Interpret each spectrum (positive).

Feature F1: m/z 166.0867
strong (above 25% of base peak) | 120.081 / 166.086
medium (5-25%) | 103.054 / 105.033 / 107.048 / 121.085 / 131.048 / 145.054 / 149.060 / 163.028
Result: C9H12NO2+; most likely C9H11NO2 as [M+H]+. No structure assigned. Confidence 0.90. It comes off at 0.8 min.
Fragment ions: 103.054 C8H7+ (CH5NO2 lost) | 105.033 C7H5O+ (C2H7NO lost) | 107.048 C7H7O+ (C2H5NO lost) | 120.081 C8H10N+ (CH2O2 lost) | 131.048 C9H7O+ (H2O + NH3 lost) | 149.060 C9H9O2+ (NH3 lost) | 166.086 C9H12NO2+ (precursor)
Possible structures for C9H11NO2 [M+H]+ (probability): Phenylalanine, NC(Cc1ccccc1)C(=O)O, p=10% | none of these, p=90%

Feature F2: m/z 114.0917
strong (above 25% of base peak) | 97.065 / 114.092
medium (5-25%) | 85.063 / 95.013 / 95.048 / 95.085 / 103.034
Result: Ion formula C6H12NO+; adduct and structure open. Confidence 0.94. It comes off at 1.0 min.
Fragment ions: 85.063 C5H9O+ (CH3N lost) | 97.065 C6H9O+ (NH3 lost) | 114.092 C6H12NO+ (precursor)

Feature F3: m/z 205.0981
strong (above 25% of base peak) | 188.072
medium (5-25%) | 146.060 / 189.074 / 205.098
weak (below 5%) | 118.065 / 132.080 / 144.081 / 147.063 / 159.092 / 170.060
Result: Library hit: Tryptophan; C11H12N2O2; [M+H]+; c1(CC(N)C(=O)O)c[nH]c2ccccc12. Could also be O=C(O)CNCc1c[nH]c2ccccc12. Belongs to Organoheterocyclic compounds / Indoles and derivatives. It comes off at 1.4 min.
Fragment ions: 118.065 C8H8N+ (C3H5NO2 lost) | 132.080 C9H10N+ (C2H3NO2 lost) | 144.081 C10H10N+ (CH3NO2 lost) | 146.060 C9H8NO+ (C2H5NO lost) | 159.092 C10H11N2+ (CH2O2 lost) | 170.060 C11H8NO+ (H2O + NH3 lost) | 188.072 C11H10NO2+ (NH3 lost) | 205.098 C11H13N2O2+ (precursor)

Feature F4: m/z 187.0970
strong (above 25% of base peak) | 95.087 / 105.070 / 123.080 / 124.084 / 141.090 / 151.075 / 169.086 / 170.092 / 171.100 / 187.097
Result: Ion formula C9H15O4+; adduct and structure open. Confidence 0.97. It comes off at 2.5 min.
Fragment ions: 95.087 C7H11+ (C2H4O4 lost) | 105.070 C8H9+ (CH6O4 lost) | 123.080 C8H11O+ (CH2O2 + H2O lost) | 141.090 C8H13O2+ (CH2O2 lost) | 151.075 C9H11O2+ (2 H2O lost) | 169.086 C9H13O3+ (H2O lost) | 187.097 C9H15O4+ (precursor)

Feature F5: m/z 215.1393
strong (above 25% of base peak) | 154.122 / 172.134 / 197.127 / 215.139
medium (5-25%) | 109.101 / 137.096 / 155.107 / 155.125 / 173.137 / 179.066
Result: C10H19N2O3+; most likely C10H18N2O3 as [M+H]+. No structure assigned. Confidence 0.97. It comes off at 2.7 min.
Fragment ions: 109.101 C8H13+ (C2H6N2O3 lost) | 137.096 C9H13O+ (CH6N2O2 lost) | 154.122 C9H16NO+ (CH3NO2 lost) | 155.107 C9H15O2+ (CH4N2O lost) | 172.134 C9H18NO2+ (HNCO lost) | 197.127 C10H17N2O2+ (H2O lost) | 215.139 C10H19N2O3+ (precursor)
Possible structures for C10H18N2O3 [M+H]+ (probability): Dethiobiotin, CC1NC(=O)NC1CCCCCC(=O)O, p=38% | 2-[1-[(carbamoylamino)methyl]cyclohexyl]acetic acid, NC(=O)NCC1(CC(=O)O)CCCCC1, p=16% | none of these, p=46%

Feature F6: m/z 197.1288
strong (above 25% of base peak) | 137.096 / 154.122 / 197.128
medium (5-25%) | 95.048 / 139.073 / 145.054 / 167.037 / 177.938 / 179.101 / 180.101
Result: Ion formula C10H17N2O2+; adduct and structure open. Confidence 0.91. It comes off at 2.8 min.
Fragment ions: 95.048 C6H7O+ (C4H10N2O lost) | 137.096 C9H13O+ (CH4N2O lost) | 154.122 C9H16NO+ (HNCO lost) | 180.101 C10H14NO2+ (NH3 lost) | 197.128 C10H17N2O2+ (precursor)

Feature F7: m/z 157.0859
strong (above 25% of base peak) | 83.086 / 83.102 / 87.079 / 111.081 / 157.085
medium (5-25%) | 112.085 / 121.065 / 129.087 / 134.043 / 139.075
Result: Ion formula C8H13O3+; adduct and structure open. Confidence 1.00. It comes off at 2.8 min.
Fragment ions: 83.086 C6H11+ (C2H2O3 lost) | 87.079 C5H11O+ (C3H2O2 lost) | 111.081 C7H11O+ (CH2O2 lost) | 121.065 C8H9O+ (2 H2O lost) | 139.075 C8H11O2+ (H2O lost) | 157.085 C8H13O3+ (precursor)

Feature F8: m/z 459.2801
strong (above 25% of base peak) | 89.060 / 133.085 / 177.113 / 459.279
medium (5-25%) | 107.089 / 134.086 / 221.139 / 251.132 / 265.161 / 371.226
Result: Level 3: C20H42O11 | [M+H]+ | decaethylene glycol or isomer | OCCOCCOCCOCCOCCOCCOCCOCCOCCOCCO. Belongs to Organic oxygen compounds > Organooxygen compounds. It comes off at 2.9 min.
Fragment ions: 89.060 C4H9O2+ | 133.085 C6H13O3+ | 177.113 C8H17O4+ | 221.139 C10H21O5+ | 371.226 C16H35O9+ (C4H8O2 lost) | 459.279 C20H43O11+ (precursor)

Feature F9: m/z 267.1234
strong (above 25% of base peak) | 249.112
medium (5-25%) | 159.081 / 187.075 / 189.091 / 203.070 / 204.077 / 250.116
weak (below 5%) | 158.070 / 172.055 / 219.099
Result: C14H19O5+; most likely C14H18O5 as [M+H]+. No structure assigned. Confidence 0.92. It comes off at 2.9 min.
Fragment ions: 159.081 C11H11O+ (C3H8O4 lost) | 187.075 C12H11O2+ (C2H8O3 lost) | 189.091 C12H13O2+ (C2H6O3 lost) | 203.070 C12H11O3+ (C2H8O2 lost) | 249.112 C14H17O4+ (H2O lost)

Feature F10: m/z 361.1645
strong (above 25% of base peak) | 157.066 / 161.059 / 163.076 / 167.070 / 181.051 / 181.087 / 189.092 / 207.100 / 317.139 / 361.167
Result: Ion formula C20H25O6+; adduct and structure open. Confidence 1.00. It comes off at 3.1 min.
Fragment ions: 161.059 C10H9O2+ | 163.076 C10H11O2+ (C10H14O4 lost) | 167.070 C9H11O3+ (C11H14O3 lost) | 181.051 C9H9O4+ (C11H16O2 lost) | 181.087 C10H13O3+ (C10H12O3 lost) | 189.092 C12H13O2+ (C8H12O4 lost) | 207.100 C12H15O3+ (C8H10O3 lost) | 317.139 C18H21O5+ (C2H4O lost) | 361.167 C20H25O6+ (precursor)

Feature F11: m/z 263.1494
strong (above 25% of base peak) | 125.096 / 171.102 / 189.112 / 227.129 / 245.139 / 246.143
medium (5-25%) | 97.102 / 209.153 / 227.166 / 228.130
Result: C12H23O6+; most likely C12H22O6 as [M+H]+. No structure assigned. Class: Hydroxy acids and derivatives. Confidence 0.97. It comes off at 3.2 min.
Fragment ions: 97.102 C7H13+ (C5H10O6 lost) | 125.096 C8H13O+ (C4H10O5 lost) | 171.102 C9H15O3+ (C3H8O3 lost) | 189.112 C9H17O4+ (C3H6O2 lost) | 227.129 C12H19O4+ (2 H2O lost) | 245.139 C12H21O5+ (H2O lost)

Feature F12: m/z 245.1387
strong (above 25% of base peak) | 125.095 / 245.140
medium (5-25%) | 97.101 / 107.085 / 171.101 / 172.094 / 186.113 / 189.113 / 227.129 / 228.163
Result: Ion formula C12H21O5+; adduct and structure open. Confidence 0.94. It comes off at 3.2 min.
Fragment ions: 97.101 C7H13+ (C5H8O5 lost) | 107.085 C8H11+ (C4H10O5 lost) | 125.095 C8H13O+ (C4H8O4 lost) | 171.101 C9H15O3+ (C3H6O2 lost) | 189.113 C9H17O4+ (C3H4O lost) | 227.129 C12H19O4+ (H2O lost) | 245.140 C12H21O5+ (precursor)

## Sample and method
Organism: Homo sapiens
Instrument: maXis (Bruker Daltonics maXis series)
Preparation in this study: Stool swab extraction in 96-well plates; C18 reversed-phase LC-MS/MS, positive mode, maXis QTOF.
Material: human stool
Title: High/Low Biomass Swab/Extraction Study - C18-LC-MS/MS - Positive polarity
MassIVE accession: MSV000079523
